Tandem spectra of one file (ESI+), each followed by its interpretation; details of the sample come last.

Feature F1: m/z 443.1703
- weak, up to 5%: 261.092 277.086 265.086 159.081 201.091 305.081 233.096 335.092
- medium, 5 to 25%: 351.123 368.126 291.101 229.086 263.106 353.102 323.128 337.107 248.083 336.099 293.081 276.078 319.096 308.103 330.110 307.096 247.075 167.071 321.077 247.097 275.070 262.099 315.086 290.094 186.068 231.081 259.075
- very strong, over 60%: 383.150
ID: Ion C24H27O8+, likely [M+H]+ of C24H26O8; structure open. RT 8.9 min.
Annotated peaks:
159.081 C11H11O+
167.071 C9H11O3+
201.091 C13H13O2+
229.086 C14H13O3+
231.081 C17H11O+
233.096 C17H13O+
247.075 C17H11O2+
247.097 C14H15O4+
248.083 C17H12O2+•
261.092 C18H13O2+
263.106 C18H15O2+
265.086 C17H13O3+
277.086 C18H13O3+
291.101 C19H15O3+
293.081 C18H13O4+
307.096 C19H15O4+
315.086 C17H15O6+
323.128 C20H19O4+
336.099 C20H16O5+•
337.107 C20H17O5+
351.123 C21H19O5+
353.102 C20H17O6+
368.126 C21H20O6+•
383.150 C22H23O6+

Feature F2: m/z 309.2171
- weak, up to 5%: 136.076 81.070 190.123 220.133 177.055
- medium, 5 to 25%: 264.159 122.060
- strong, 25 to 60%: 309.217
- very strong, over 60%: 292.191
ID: Level 4: C17H28N2O3 | [M+H]+. RT 8.7 min.
Annotated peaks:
81.070 C6H9+
122.060 C7H8NO+
136.076 C8H10NO+
190.123 C12H16NO+
220.133 C13H18NO2+
264.159 C15H22NO3+
292.191 C17H26NO3+
309.217 C17H29N2O3+ precursor

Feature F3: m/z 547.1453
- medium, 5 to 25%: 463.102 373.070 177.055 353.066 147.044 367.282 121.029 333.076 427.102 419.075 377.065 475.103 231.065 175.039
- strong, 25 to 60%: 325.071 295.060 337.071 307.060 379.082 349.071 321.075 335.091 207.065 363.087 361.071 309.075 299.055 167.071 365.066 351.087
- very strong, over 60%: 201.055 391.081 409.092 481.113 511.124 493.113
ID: The ion is C26H27O13+. Likely class: Flavonoids. RT 8.9 min.
Annotated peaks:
121.029 C7H5O2+
147.044 C9H7O2+
167.071 C9H11O3+
175.039 C10H7O3+
177.055 C10H9O3+
201.055 C12H9O3+
207.065 C11H11O4+
231.065 C13H11O4+
295.060 C17H11O5+
299.055 C16H11O6+
307.060 C18H11O5+
309.075 C18H13O5+
321.075 C19H13O5+
325.071 C18H13O6+
333.076 C20H13O5+
335.091 C20H15O5+
337.071 C19H13O6+
349.071 C20H13O6+
351.087 C20H15O6+
353.066 C19H13O7+
363.087 C21H15O6+
365.066 C20H13O7+
379.082 C21H15O7+
409.092 C22H17O8+
419.075 C23H15O8+
427.102 C22H19O9+
463.102 C25H19O9+
475.103 C26H19O9+
481.113 C25H21O10+
493.113 C26H21O10+
511.124 C26H23O11+

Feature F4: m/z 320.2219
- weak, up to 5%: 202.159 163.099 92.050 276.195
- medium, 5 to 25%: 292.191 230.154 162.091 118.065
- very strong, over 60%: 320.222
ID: The ion is C19H30NO3+. RT 8.9 min.
Annotated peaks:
92.050 C6H6N+
118.065 C8H8N+
162.091 C10H12NO+
163.099 C10H13NO+•
202.159 C14H20N+
230.154 C15H20NO+
292.191 C17H26NO3+
320.222 C19H30NO3+ precursor

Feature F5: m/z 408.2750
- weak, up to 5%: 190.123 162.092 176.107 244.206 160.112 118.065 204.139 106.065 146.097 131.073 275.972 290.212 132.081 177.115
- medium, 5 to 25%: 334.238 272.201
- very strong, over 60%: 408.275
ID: The ion is C23H38NO5+. RT 8.6 min.
Annotated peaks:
106.065 C7H8N+
118.065 C8H8N+
146.097 C10H12N+
160.112 C11H14N+
162.092 C10H12NO+
176.107 C11H14NO+
190.123 C12H16NO+
204.139 C13H18NO+
244.206 C17H26N+
272.201 C18H26NO+
334.238 C20H32NO3+
408.275 C23H38NO5+ precursor

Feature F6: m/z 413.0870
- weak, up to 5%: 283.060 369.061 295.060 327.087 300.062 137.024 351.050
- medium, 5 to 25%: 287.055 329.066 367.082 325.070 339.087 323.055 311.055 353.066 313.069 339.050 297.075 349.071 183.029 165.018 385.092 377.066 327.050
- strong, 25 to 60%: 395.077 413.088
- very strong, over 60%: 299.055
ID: The ion is C21H17O9+. Possibly formed in the source. RT 8.7 min.
Annotated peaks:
165.018 C8H5O4+
183.029 C8H7O5+
283.060 C16H11O5+
287.055 C15H11O6+
297.075 C17H13O5+
299.055 C16H11O6+
311.055 C17H11O6+
323.055 C18H11O6+
325.070 C18H13O6+
327.050 C17H11O7+
329.066 C17H13O7+
339.050 C18H11O7+
339.087 C19H15O6+
349.071 C20H13O6+
353.066 C19H13O7+
367.082 C20H15O7+
369.061 C19H13O8+
377.066 C21H13O7+
385.092 C20H17O8+
395.077 C21H15O8+
413.088 C21H17O9+ precursor

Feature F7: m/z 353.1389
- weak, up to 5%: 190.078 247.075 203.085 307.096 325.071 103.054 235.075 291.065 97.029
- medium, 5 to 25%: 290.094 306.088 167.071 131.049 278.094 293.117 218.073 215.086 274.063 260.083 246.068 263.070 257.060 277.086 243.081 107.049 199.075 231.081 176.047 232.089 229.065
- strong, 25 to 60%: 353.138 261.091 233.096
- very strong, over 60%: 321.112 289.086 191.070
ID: The ion is C21H21O5+. RT 8.9 min.
Annotated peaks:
97.029 C5H5O2+
103.054 C8H7+
107.049 C7H7O+
131.049 C9H7O+
167.071 C9H11O3+
191.070 C11H11O3+
199.075 C13H11O2+
203.085 C16H11+
215.086 C17H11+
218.073 C16H10O+•
231.081 C17H11O+
233.096 C17H13O+
235.075 C16H11O2+
243.081 C18H11O+
247.075 C17H11O2+
261.091 C18H13O2+
263.070 C17H11O3+
277.086 C18H13O3+
278.094 C18H14O3+•
289.086 C19H13O3+
290.094 C19H14O3+•
291.065 C18H11O4+
293.117 C19H17O3+
306.088 C19H14O4+•
307.096 C19H15O4+
321.112 C20H17O4+
353.138 C21H21O5+ precursor

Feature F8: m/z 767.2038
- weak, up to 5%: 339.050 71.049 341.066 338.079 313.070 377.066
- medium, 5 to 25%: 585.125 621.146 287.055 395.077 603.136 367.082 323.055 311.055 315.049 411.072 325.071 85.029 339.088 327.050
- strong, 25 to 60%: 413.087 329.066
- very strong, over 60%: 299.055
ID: Ion C34H39O20+, likely [M+H]+ of C34H38O20; structure open. Likely class: Flavonoids. RT 8.9 min.
Annotated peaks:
71.049 C4H7O+
85.029 C4H5O2+
287.055 C15H11O6+
299.055 C16H11O6+
311.055 C17H11O6+
315.049 C16H11O7+
323.055 C18H11O6+
325.071 C18H13O6+
327.050 C17H11O7+
329.066 C17H13O7+
339.050 C18H11O7+
339.088 C19H15O6+
341.066 C18H13O7+
367.082 C20H15O7+
395.077 C21H15O8+
411.072 C21H15O9+
413.087 C21H17O9+
585.125 C28H25O14+
603.136 C28H27O15+
621.146 C28H29O16+

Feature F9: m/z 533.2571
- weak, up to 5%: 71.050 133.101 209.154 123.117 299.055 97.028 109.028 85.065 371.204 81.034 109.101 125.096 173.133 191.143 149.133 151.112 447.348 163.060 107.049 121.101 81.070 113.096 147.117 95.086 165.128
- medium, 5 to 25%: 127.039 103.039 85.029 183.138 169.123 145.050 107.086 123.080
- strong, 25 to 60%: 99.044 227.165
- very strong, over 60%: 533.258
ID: The ion is C25H41O12+. RT 8.8 min.
Annotated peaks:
71.050 C4H7O+
81.034 C5H5O+
81.070 C6H9+
85.029 C4H5O2+
85.065 C5H9O+
95.086 C7H11+
97.028 C5H5O2+
99.044 C5H7O2+
103.039 C4H7O3+
107.049 C7H7O+
107.086 C8H11+
109.028 C6H5O2+
109.101 C8H13+
113.096 C7H13O+
121.101 C9H13+
123.080 C8H11O+
123.117 C9H15+
125.096 C8H13O+
127.039 C6H7O3+
133.101 C10H13+
145.050 C6H9O4+
147.117 C11H15+
149.133 C11H17+
151.112 C10H15O+
163.060 C6H11O5+
165.128 C11H17O+
169.123 C10H17O2+
173.133 C13H17+
183.138 C11H19O2+
191.143 C13H19O+
209.154 C13H21O2+
227.165 C13H23O3+
533.258 C25H41O12+ precursor

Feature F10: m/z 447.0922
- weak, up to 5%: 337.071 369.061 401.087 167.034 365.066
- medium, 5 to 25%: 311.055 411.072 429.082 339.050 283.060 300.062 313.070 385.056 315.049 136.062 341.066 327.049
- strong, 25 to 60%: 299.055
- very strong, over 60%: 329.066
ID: The ion is C21H19O11+. RT 8.7 min.
Annotated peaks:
283.060 C16H11O5+
299.055 C16H11O6+
311.055 C17H11O6+
313.070 C17H13O6+
315.049 C16H11O7+
327.049 C17H11O7+
329.066 C17H13O7+
337.071 C19H13O6+
339.050 C18H11O7+
341.066 C18H13O7+
385.056 C19H13O9+
411.072 C21H15O9+
429.082 C21H17O10+

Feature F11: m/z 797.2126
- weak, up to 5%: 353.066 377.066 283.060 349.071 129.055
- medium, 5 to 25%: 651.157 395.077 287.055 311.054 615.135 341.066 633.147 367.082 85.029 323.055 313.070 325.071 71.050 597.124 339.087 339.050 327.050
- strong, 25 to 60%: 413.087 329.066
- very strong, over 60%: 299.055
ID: Ion C35H41O21+, likely [M+H]+ of C35H40O21; structure open. Likely class: Flavonoids. RT 8.9 min.
Annotated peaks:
71.050 C4H7O+
85.029 C4H5O2+
287.055 C15H11O6+
299.055 C16H11O6+
311.054 C17H11O6+
313.070 C17H13O6+
323.055 C18H11O6+
325.071 C18H13O6+
327.050 C17H11O7+
329.066 C17H13O7+
339.050 C18H11O7+
339.087 C19H15O6+
341.066 C18H13O7+
353.066 C19H13O7+
367.082 C20H15O7+
377.066 C21H13O7+
395.077 C21H15O8+
413.087 C21H17O9+
615.135 C29H27O15+
633.147 C29H29O16+
651.157 C29H31O17+

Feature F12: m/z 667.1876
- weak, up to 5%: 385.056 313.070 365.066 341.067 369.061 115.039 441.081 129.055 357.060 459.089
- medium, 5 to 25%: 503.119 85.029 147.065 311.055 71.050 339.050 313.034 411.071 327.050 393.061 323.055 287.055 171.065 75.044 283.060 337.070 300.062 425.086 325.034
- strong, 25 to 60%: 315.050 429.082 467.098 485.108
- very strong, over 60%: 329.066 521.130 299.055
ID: Ion C30H35O17+, likely [M+H]+ of C30H34O17; structure open. Likely class: Flavonoids. RT 8.7 min.
Annotated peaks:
71.050 C4H7O+
75.044 C3H7O2+
85.029 C4H5O2+
115.039 C5H7O3+
129.055 C6H9O3+
147.065 C6H11O4+
171.065 C8H11O4+
283.060 C16H11O5+
287.055 C15H11O6+
299.055 C16H11O6+
311.055 C17H11O6+
313.034 C16H9O7+
313.070 C17H13O6+
315.050 C16H11O7+
323.055 C18H11O6+
325.034 C17H9O7+
327.050 C17H11O7+
329.066 C17H13O7+
337.070 C19H13O6+
339.050 C18H11O7+
341.067 C18H13O7+
365.066 C20H13O7+
369.061 C19H13O8+
385.056 C19H13O9+
411.071 C21H15O9+
425.086 C22H17O9+
429.082 C21H17O10+
441.081 C22H17O10+
485.108 C24H21O11+
503.119 C24H23O12+
521.130 C24H25O13+

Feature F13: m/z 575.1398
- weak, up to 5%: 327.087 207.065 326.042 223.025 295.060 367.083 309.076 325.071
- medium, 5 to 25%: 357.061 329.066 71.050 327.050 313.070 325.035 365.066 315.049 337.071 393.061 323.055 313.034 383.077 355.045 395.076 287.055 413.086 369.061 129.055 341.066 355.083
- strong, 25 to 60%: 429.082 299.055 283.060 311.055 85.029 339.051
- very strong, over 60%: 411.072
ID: Ion C27H27O14+, likely [M+H]+ of C27H26O14; structure open. Likely class: Flavonoids. RT 8.9 min.
Annotated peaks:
71.050 C4H7O+
85.029 C4H5O2+
129.055 C6H9O3+
207.065 C11H11O4+
283.060 C16H11O5+
287.055 C15H11O6+
299.055 C16H11O6+
311.055 C17H11O6+
313.034 C16H9O7+
313.070 C17H13O6+
315.049 C16H11O7+
323.055 C18H11O6+
325.035 C17H9O7+
327.050 C17H11O7+
327.087 C18H15O6+
329.066 C17H13O7+
337.071 C19H13O6+
339.051 C18H11O7+
341.066 C18H13O7+
355.045 C18H11O8+
355.083 C19H15O7+
357.061 C18H13O8+
365.066 C20H13O7+
369.061 C19H13O8+
383.077 C20H15O8+
393.061 C21H13O8+
395.076 C21H15O8+
411.072 C21H15O9+
413.086 C21H17O9+
429.082 C21H17O10+

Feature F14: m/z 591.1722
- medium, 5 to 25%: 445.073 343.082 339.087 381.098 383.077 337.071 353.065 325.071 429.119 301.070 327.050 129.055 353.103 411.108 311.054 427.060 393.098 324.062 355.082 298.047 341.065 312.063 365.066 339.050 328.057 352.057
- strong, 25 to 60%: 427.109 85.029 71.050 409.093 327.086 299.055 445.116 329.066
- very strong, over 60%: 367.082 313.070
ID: Ion C28H31O14+, likely [M+H]+ of C28H30O14; structure open. Likely class: Flavonoids. RT 9.0 min.
Annotated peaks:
71.050 C4H7O+
85.029 C4H5O2+
129.055 C6H9O3+
299.055 C16H11O6+
301.070 C16H13O6+
311.054 C17H11O6+
313.070 C17H13O6+
325.071 C18H13O6+
327.050 C17H11O7+
327.086 C18H15O6+
329.066 C17H13O7+
337.071 C19H13O6+
339.050 C18H11O7+
339.087 C19H15O6+
341.065 C18H13O7+
343.082 C18H15O7+
353.065 C19H13O7+
353.103 C20H17O6+
355.082 C19H15O7+
365.066 C20H13O7+
367.082 C20H15O7+
381.098 C21H17O7+
383.077 C20H15O8+
393.098 C22H17O7+
409.093 C22H17O8+
411.108 C22H19O8+
427.109 C15H23O14+
429.119 C22H21O9+

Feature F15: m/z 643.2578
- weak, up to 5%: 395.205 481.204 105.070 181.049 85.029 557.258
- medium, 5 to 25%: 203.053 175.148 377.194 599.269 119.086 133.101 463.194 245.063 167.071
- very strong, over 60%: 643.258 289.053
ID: Ion C28H44NaO15+, likely [M+Na]+ of C28H44O15; structure open. RT 8.7 min.
Annotated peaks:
105.070 C8H9+
119.086 C9H11+
133.101 C10H13+
167.071 C9H11O3+
175.148 C13H19+
181.049 C9H9O4+
203.053 C6H12NaO6+
245.063 C8H14NaO7+
289.053 C9H14NaO9+
377.194 C19H30NaO6+
395.205 C19H32NaO7+
463.194 C22H32NaO9+
481.204 C22H34NaO10+
599.269 C27H44NaO13+
643.258 C28H44NaO15+ precursor

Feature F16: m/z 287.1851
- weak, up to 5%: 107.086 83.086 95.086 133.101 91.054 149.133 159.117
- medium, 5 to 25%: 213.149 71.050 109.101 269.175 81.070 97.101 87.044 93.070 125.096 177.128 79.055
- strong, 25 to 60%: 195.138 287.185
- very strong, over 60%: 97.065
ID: The ion is C15H27O5+. RT 8.8 min.
Annotated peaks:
71.050 C4H7O+
79.055 C6H7+
81.070 C6H9+
83.086 C6H11+
87.044 C4H7O2+
93.070 C7H9+
95.086 C7H11+
97.065 C6H9O+
97.101 C7H13+
107.086 C8H11+
109.101 C8H13+
125.096 C8H13O+
177.128 C12H17O+
195.138 C12H19O2+
213.149 C12H21O3+
269.175 C15H25O4+
287.185 C15H27O5+ precursor

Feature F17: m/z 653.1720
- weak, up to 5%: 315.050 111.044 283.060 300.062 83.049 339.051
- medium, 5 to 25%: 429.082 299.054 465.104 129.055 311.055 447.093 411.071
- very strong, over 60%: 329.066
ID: Ion C29H33O17+, likely [M+H]+ of C29H32O17; structure open. RT 9.0 min.
Annotated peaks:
111.044 C6H7O2+
129.055 C6H9O3+
283.060 C16H11O5+
299.054 C16H11O6+
311.055 C17H11O6+
315.050 C16H11O7+
329.066 C17H13O7+
411.071 C21H15O9+
429.082 C21H17O10+
447.093 C21H19O11+
465.104 C21H21O12+

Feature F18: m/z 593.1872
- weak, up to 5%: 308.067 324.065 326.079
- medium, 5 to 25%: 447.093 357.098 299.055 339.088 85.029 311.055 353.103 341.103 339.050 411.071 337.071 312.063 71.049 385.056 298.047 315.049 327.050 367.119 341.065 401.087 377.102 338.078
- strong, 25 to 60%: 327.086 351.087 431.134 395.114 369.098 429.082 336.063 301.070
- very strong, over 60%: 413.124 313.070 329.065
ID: The ion is C28H33O14+. Likely class: Flavonoids. RT 8.8 min.
Annotated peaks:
71.049 C4H7O+
85.029 C4H5O2+
299.055 C16H11O6+
301.070 C16H13O6+
311.055 C17H11O6+
312.063 C17H12O6+•
313.070 C17H13O6+
315.049 C16H11O7+
327.050 C17H11O7+
327.086 C18H15O6+
329.065 C17H13O7+
336.063 C19H12O6+•
337.071 C19H13O6+
339.050 C18H11O7+
339.088 C19H15O6+
341.065 C18H13O7+
341.103 C19H17O6+
351.087 C20H15O6+
353.103 C20H17O6+
357.098 C19H17O7+
367.119 C21H19O6+
369.098 C20H17O7+
385.056 C19H13O9+
395.114 C22H19O7+
401.087 C20H17O9+
413.124 C22H21O8+
429.082 C21H17O10+
431.134 C22H23O9+
447.093 C21H19O11+

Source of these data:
Study organism: Solanum lycopersicum
Mass spectrometer: Q Exactive
This injection: material: soil; extract: methanol-water (1:1); method: Scherzo column, positive ESI, Q Exactive
Project: Tomato Endophyte Positive Mode
Tags: Tomato, Endophyte
Accession: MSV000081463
